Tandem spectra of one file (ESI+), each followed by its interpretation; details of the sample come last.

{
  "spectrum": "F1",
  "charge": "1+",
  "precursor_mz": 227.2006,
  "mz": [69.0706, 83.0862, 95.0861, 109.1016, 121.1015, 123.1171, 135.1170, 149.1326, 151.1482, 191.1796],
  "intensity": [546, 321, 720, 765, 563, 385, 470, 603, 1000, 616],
  "ann": ["C5H9+", "C6H11+", "C7H11+", "C8H13+", "C9H13+", "C9H15+", "", "C11H17+ (C3H10O2 lost)", "C11H19+ (C3H8O2 lost)", "C14H23+ (2 H2O lost)"]
}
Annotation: C14H27O2+; most likely C14H26O2 as [M+H]+. No structure assigned. It comes off at 602 s.

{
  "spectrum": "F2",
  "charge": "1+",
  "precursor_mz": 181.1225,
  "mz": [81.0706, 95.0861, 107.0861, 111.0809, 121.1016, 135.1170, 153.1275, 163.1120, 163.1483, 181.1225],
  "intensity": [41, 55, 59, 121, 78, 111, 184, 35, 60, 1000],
  "ann": ["C6H9+", "C7H11+ (C4H6O2 lost)", "C8H11+ (C3H6O2 lost)", "C7H11O+ (C4H6O lost)", "C9H13+ (C2H4O2 lost)", "C10H15+ (CH2O2 lost)", "C10H17O+ (CO lost)", "C11H15O+ (H2O lost)", "", "precursor"]
}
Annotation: C11H17O2+; most likely C11H16O2 as [M+H]+. No structure assigned. It comes off at 618 s.

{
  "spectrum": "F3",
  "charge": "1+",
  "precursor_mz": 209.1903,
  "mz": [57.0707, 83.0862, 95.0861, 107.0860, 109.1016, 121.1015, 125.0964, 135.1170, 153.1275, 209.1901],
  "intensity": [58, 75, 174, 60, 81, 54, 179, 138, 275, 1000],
  "ann": ["C4H9+", "C6H11+", "C7H11+", "C8H11+", "C8H13+", "C9H13+ (C5H12O lost)", "C8H13O+ (C6H12 lost)", "C10H15+ (C4H10O lost)", "C10H17O+ (C4H8 lost)", "precursor"]
}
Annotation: Ion formula C14H25O+; adduct and structure open. It comes off at 641 s.
Ranked candidates for C14H26O2 [M+H-H2O]+: 2,4,7,9-Tetramethyl-5-decyne-4,7-diol, CC(C)CC(C)(O)C#CC(C)(O)CC(C)C: 30%; none of these: 70%

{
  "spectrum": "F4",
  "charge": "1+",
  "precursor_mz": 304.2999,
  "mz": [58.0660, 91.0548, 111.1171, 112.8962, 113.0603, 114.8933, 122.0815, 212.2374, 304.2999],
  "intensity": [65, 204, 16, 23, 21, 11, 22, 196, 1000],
  "ann": ["C3H8N+", "C7H7+", "C8H15+", "", "", "", "", "C14H30N+ (C7H8 lost)", "precursor"]
}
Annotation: [M]+ of C21H38N: Benzododecinium, CCCCCCCCCCCC[N+](C)(C)Cc1ccccc1, or an isomer much like it. Class: Benzene and substituted derivatives. It comes off at 655 s.
Ranked candidates for C21H38N [M]+: Benzododecinium, CCCCCCCCCCCC[N+](C)(C)Cc1ccccc1: 94%; none of these: 6%

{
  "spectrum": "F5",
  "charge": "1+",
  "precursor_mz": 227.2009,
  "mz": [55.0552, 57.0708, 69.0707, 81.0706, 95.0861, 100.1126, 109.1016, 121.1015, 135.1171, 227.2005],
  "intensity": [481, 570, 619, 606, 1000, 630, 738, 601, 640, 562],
  "ann": ["C4H7+", "C4H9+", "C5H9+", "C6H9+", "C7H11+", "", "C8H13+", "C9H13+", "", "precursor"]
}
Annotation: C14H27O2+; most likely C14H26O2 as [M+H]+. No structure assigned. It comes off at 669 s.

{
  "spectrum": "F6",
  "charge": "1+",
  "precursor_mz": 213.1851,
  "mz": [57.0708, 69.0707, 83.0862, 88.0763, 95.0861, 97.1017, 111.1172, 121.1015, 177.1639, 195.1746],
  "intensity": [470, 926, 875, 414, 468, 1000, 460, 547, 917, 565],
  "ann": ["C4H9+", "C5H9+", "C6H11+", "", "C7H11+", "C7H13+", "C8H15+", "", "C13H21+ (2 H2O lost)", "C13H23O+ (H2O lost)"]
}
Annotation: Ion formula C13H25O2+; adduct and structure open. It comes off at 698 s.
Ranked candidates: 13-Hydroxytridecanoic acid, O=C(O)CCCCCCCCCCCCO as [M+H-H2O]+: 4%; delta-Tridecalactone, CCCCCCCCC1CCCC(=O)O1 as [M+H]+: 4%; 8-hydroxytridecanoic acid, CCCCCC(O)CCCCCCC(=O)O as [M+H-H2O]+: 3%; none of these: 89%

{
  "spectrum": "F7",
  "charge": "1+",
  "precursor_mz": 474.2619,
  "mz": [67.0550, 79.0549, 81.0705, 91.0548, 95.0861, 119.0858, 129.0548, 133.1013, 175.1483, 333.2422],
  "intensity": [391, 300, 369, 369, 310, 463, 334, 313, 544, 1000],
  "ann": ["C5H7+", "C6H7+", "C6H9+", "C7H7+", "C7H11+", "C9H11+", "C6H9O3+", "C10H13+", "C13H19+", ""]
}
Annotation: Fragments are those of a lysophosphatidylethanolamine. Mass fits LPE 18:4, C23H40NO7P, as [M+H]+. Double-bond position and branching are not determined. It comes off at 708 s.

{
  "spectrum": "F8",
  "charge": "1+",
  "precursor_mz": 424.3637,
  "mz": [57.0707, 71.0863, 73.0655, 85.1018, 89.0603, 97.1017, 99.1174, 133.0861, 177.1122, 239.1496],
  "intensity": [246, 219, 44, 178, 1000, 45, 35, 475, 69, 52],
  "ann": ["C4H9+", "C5H11+", "C4H9O+", "C6H13+", "", "C7H13+", "", "", "", "C10H23O6+"]
}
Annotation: [M+NH4]+ of C22H46O6: Laureth-5, CCCCCCCCCCCCOCCOCCOCCOCCOCCO, or an isomer much like it. Class: Organooxygen compounds. It comes off at 728 s.
Ranked candidates for C22H46O6 [M+NH4]+: Laureth-5, CCCCCCCCCCCCOCCOCCOCCOCCOCCO: 34%; CCCCCC(C)CCCCCOCCOCCOCCOCCOCCO: 7%; CCCCCCCCC(C)CCOCCOCCOCCOCCOCCO: 6%; CCCCCCC(C)CCCCOCCOCCOCCOCCOCCO: 3%; none of these: 50%

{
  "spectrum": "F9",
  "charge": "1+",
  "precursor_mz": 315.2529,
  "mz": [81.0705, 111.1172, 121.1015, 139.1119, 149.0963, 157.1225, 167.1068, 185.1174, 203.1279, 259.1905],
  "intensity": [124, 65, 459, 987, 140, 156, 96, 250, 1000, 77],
  "ann": ["C6H9+", "C8H15+", "C9H13+", "C9H15O+", "C10H13O+", "C9H17O2+", "C10H15O2+", "C10H17O3+", "C10H19O4+", "C14H27O4+ (C4H8 lost)"]
}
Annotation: Level 2: Dibutyl sebacate | C18H34O4 | [M+H]+ | C(=O)(CCCCCCCCC(=O)OCCCC)OCCCC. (Fatty Acyls). It comes off at 902 s.

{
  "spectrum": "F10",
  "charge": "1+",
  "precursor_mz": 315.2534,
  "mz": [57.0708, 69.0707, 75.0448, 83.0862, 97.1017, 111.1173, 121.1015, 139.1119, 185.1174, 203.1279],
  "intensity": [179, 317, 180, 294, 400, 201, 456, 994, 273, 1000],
  "ann": ["C4H9+", "C5H9+", "", "", "C7H13+", "C8H15+", "C9H13+", "C9H15O+", "C10H17O3+", "C10H19O4+"]
}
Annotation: Neutral formula C18H34O4 ([M+H]+); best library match Dibutyl sebacate, SMILES CCCCOC(=O)CCCCCCCCC(=O)OCCCC. A positional isomer or stereoisomer could give the same spectrum. (Lipids and lipid-like molecules > Fatty Acyls). It comes off at 935 s.

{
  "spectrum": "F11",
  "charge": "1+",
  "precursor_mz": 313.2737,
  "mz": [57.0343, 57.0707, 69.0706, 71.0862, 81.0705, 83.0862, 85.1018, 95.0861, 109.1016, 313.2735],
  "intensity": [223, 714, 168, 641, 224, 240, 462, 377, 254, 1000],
  "ann": ["C3H5O+", "C4H9+", "C5H9+", "C5H11+", "C6H9+", "C6H11+", "C6H13+", "C7H11+", "C8H13+", "precursor"]
}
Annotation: Lipid MG 16:0 (C19H38O4, [M+H-H2O]+); chains and positions are not fixed. It comes off at 958 s.

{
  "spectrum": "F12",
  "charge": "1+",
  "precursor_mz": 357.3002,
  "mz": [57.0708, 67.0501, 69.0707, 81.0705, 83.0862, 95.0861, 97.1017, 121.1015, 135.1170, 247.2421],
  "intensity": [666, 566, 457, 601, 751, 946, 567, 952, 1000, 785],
  "ann": ["C4H9+", "", "C5H9+", "C6H9+", "C6H11+", "C7H11+", "C7H13+", "C9H13+", "C10H15+", "C18H31+"]
}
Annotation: Lipid MG 18:1 (C21H40O4, [M+H]+); chains and positions are not fixed. It comes off at 962 s.

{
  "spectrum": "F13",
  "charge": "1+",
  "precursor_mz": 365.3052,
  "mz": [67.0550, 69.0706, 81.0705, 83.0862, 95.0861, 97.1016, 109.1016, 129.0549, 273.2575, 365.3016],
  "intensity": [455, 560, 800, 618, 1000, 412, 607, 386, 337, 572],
  "ann": ["C5H7+", "C5H9+", "C6H9+", "C6H11+", "C7H11+", "C7H13+", "C8H13+", "", "", ""]
}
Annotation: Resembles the [M+H-H2O]+ spectrum of MG 18:1 (m/z 339.2894); the precursor differs by +C2H2. (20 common, 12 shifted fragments) Ion formula C23H41O3+. Most simply C2H2 more (two carbons and a double bond), position undetermined. The formula is firmer than the structure. It comes off at 1005 s.

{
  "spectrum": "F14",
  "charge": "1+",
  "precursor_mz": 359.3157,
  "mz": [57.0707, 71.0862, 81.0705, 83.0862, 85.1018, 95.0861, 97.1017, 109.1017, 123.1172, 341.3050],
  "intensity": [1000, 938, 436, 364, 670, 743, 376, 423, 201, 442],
  "ann": ["C4H9+", "C5H11+", "C6H9+", "C6H11+", "C6H13+", "C7H11+", "C7H13+", "C8H13+", "C9H15+", ""]
}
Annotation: MG 18:0, C21H42O4, [M+H]+ (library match). Branching and the place of the chain on the backbone are not determined. (monoacylglycerol). It comes off at 1054 s.

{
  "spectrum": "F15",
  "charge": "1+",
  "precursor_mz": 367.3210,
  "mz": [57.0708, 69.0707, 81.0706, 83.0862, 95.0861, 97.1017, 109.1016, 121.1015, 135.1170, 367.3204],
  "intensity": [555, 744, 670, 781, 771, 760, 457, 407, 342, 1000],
  "ann": ["C4H9+", "C5H9+", "C6H9+", "C6H11+", "C7H11+", "C7H13+", "C8H13+", "C9H13+", "C10H15+", "precursor"]
}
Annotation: Lipid MG 20:1 (C23H44O4, [M+H-H2O]+); chains and positions are not fixed. It comes off at 1058 s.

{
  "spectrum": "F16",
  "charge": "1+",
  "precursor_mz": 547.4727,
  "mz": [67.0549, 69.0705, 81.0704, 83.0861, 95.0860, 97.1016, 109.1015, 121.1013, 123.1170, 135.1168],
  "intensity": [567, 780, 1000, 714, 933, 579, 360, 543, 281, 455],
  "ann": ["C5H7+", "C5H9+", "C6H9+", "C6H11+", "C7H11+", "C7H13+", "C8H13+", "C9H13+", "C9H15+", "C10H15+"]
}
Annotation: C35H63O4+; most likely C35H64O5 as [M+H-H2O]+. No structure assigned. Class: Glycerolipids. It comes off at 1247 s.

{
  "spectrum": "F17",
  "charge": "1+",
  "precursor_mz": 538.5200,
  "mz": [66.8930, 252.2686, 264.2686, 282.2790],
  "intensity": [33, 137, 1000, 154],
  "ann": ["", "C17H34N+", "", ""]
}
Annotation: Head-group and chain ions give ceramide: Cer 18:1;O2/16:0, C34H67NO3, [M+H]+. It comes off at 1399 s.

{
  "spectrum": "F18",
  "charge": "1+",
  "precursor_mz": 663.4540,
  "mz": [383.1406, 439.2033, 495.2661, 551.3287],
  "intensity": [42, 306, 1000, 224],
  "ann": ["", "", "C30H40O4P+", "C34H48O4P+"]
}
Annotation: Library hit: Tris(2,4-di-tert-butylphenyl)phosphate; C42H63O4P; [M+H]+; CC(C)(C)c1cc(C(C)(C)C)ccc1OP(=O)(Oc1ccc(C(C)(C)C)cc1C(C)(C)C)Oc1ccc(C(C)(C)C)cc1C(C)(C)C. No standard was run, so an isomer is possible. Compound class: Organic phosphoric acids and derivatives. It comes off at 1425 s.

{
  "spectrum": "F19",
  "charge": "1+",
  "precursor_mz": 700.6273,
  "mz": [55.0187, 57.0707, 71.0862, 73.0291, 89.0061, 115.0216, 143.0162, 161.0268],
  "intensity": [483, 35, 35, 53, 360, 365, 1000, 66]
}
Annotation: No annotation. It comes off at 1621 s.

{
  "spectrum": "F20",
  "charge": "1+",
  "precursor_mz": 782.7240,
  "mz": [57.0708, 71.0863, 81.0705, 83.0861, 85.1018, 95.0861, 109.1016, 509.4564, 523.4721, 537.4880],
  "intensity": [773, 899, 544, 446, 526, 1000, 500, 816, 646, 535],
  "ann": ["C4H9+", "C5H11+", "C6H9+", "C6H11+", "C6H13+", "C7H11+", "C8H13+", "", "", "C34H65O4+"]
}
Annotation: Lipid: TG 45:0 (C48H92O6, [M+NH4]+). Only the total of carbons and double bonds is known. It comes off at 1641 s.

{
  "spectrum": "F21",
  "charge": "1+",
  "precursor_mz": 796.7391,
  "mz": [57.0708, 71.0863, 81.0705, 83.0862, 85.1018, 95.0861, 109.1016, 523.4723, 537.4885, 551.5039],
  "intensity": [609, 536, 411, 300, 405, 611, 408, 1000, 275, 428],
  "ann": ["C4H9+", "C5H11+", "C6H9+", "C6H11+", "C6H13+", "C7H11+", "C8H13+", "C33H63O4+", "C34H65O4+", "C35H67O4+"]
}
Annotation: triacylglycerol; TG 46:0; C49H94O6; [M+NH4]+. Sum composition; the individual chains are not resolved. It comes off at 1650 s.

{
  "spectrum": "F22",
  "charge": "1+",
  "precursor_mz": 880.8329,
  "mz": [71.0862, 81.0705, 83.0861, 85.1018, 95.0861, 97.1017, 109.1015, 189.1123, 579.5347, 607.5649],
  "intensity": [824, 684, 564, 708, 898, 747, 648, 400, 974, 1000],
  "ann": ["C5H11+", "C6H9+", "C6H11+", "C6H13+", "C7H11+", "C7H13+", "C8H13+", "C9H17O4+", "", ""]
}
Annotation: Level 3: TG 52:0 | C55H106O6 | [M+NH4]+. Sum composition; the individual chains are not resolved. It comes off at 1654 s.

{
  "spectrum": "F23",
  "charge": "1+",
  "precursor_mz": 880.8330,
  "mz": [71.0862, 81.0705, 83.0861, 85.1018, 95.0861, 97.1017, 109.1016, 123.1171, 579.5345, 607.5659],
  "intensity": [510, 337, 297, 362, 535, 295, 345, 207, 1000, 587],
  "ann": ["C5H11+", "C6H9+", "C6H11+", "C6H13+", "C7H11+", "C7H13+", "C8H13+", "C9H15+", "", ""]
}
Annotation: [M+NH4]+ of TG 52:0, C55H106O6 (rule-based lipid annotation). Sum composition; the individual chains are not resolved. It comes off at 1687 s.

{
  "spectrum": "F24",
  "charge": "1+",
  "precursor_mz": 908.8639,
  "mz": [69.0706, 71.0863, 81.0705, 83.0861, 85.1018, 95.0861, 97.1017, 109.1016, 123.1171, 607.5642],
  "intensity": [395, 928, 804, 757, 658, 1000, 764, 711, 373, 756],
  "ann": ["C5H9+", "C5H11+", "C6H9+", "C6H11+", "C6H13+", "C7H11+", "C7H13+", "C8H13+", "C9H15+", ""]
}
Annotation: [M+NH4]+ of TG 54:0, C57H110O6 (rule-based lipid annotation). Sum composition; the individual chains are not resolved. It comes off at 1687 s.

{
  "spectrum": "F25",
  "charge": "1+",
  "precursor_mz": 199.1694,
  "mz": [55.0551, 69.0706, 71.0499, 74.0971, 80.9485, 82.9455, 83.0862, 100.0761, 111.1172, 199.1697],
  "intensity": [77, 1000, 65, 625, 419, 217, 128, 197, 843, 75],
  "ann": ["C4H7+", "C5H9+", "C4H7O+", "", "", "", "C6H11+", "", "C8H15+ (C4H8O2 lost)", "precursor"]
}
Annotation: Ion formula C12H23O2+; adduct and structure open. It comes off at 1691 s.
Ranked candidates: CC(C)C(=O)OCC(C)(C)C(O)C(C)C as [M+H-H2O]+: 12%; [(E)-6-methylhept-4-enyl] 2-methylpropanoate, CC(C)C=CCCCOC(=O)C(C)C as [M+H]+: 3%; none of these: 85%

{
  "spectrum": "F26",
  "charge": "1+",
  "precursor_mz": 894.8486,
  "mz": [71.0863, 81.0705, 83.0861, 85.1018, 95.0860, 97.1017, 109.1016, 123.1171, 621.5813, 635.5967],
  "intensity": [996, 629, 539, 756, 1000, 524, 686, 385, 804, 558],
  "ann": ["C5H11+", "C6H9+", "C6H11+", "C6H13+", "C7H11+", "C7H13+", "C8H13+", "C9H15+", "", ""]
}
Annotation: Level 3: TG 53:0 | C56H108O6 | [M+NH4]+. Only the total of carbons and double bonds is known. It comes off at 1697 s.

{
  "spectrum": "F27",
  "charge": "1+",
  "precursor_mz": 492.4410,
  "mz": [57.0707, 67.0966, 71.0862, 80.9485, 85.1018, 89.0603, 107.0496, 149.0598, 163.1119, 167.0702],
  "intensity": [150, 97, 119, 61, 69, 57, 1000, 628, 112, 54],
  "ann": ["C4H9+", "", "C5H11+", "", "C6H13+", "", "C7H7O+", "C9H9O2+", "C11H15O+", "C9H11O3+"]
}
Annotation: C31H58NO3+; most likely C31H54O3 as [M+NH4]+. No structure assigned. Class: Fatty Acyls. It comes off at 1700 s.
Ranked candidates for C31H54O3 [M+NH4]+: octadecyl 3-(3-tert-butyl-4-hydroxyphenyl)propanoate, CCCCCCCCCCCCCCCCCCOC(=O)CCc1ccc(O)c(C(C)(C)C)c1: 15%; tetradecyl 3-(3,5-ditert-butyl-4-hydroxyphenyl)propanoate, CCCCCCCCCCCCCCOC(=O)CCc1cc(C(C)(C)C)c(O)c(C(C)(C)C)c1: 15%; none of these: 70%

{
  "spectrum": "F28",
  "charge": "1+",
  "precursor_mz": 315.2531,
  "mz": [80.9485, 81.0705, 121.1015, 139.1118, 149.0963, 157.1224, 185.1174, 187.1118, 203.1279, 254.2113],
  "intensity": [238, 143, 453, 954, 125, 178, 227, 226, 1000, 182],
  "ann": ["", "C6H9+", "C9H13+", "C9H15O+", "C10H13O+", "C9H17O2+", "C10H17O3+", "", "C10H19O4+", ""]
}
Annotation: C18H35O4+; most likely C18H34O4 as [M+H]+. No structure assigned. Class: Fatty Acyls. It comes off at 1704 s.
Ranked candidates for C18H34O4 [M+H]+: Dibutyl sebacate, CCCCOC(=O)CCCCCCCCC(=O)OCCCC: 27%; bis(2-methylpropyl) decanedioate, CC(C)COC(=O)CCCCCCCCC(=O)OCC(C)C: 6%; 1-O-butyl 10-O-(2-methylpropyl) decanedioate, CCCCOC(=O)CCCCCCCCC(=O)OCC(C)C: 3%; none of these: 64%

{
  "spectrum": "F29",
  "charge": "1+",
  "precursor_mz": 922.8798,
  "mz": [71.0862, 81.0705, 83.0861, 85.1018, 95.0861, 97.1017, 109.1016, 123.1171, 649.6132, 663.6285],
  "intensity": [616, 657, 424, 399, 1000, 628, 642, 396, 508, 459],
  "ann": ["C5H11+", "C6H9+", "C6H11+", "C6H13+", "C7H11+", "C7H13+", "C8H13+", "C9H15+", "C42H81O4+", ""]
}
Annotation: Lipid: TG 55:0 (C58H112O6, [M+NH4]+). It comes off at 1704 s.

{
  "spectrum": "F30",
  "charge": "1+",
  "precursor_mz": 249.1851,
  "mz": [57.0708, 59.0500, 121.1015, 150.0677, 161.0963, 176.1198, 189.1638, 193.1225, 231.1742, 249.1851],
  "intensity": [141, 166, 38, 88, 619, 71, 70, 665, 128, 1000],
  "ann": ["C4H9+", "C3H7O+", "C9H13+", "C9H10O2+•", "C11H13O+ (C5H12O lost)", "C12H16O+•", "C14H21+ (C2H4O2 lost)", "C12H17O2+ (C4H8 lost)", "C16H23O+ (H2O lost)", "precursor"]
}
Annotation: Ion formula C16H25O2+; adduct and structure open. It comes off at 1707 s.

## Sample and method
Source given for the study: Bathymodiolus antarcticus|1684310
MS platform: Q Exactive
Preparation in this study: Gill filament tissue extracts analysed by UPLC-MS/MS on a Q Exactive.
Sample metadata: material: gill filament
Study: MetaboLights MTBLS746 - GNPS Spatial metabolomics of in situ, host-microbe interactions (UPLC-MS/MS assay)
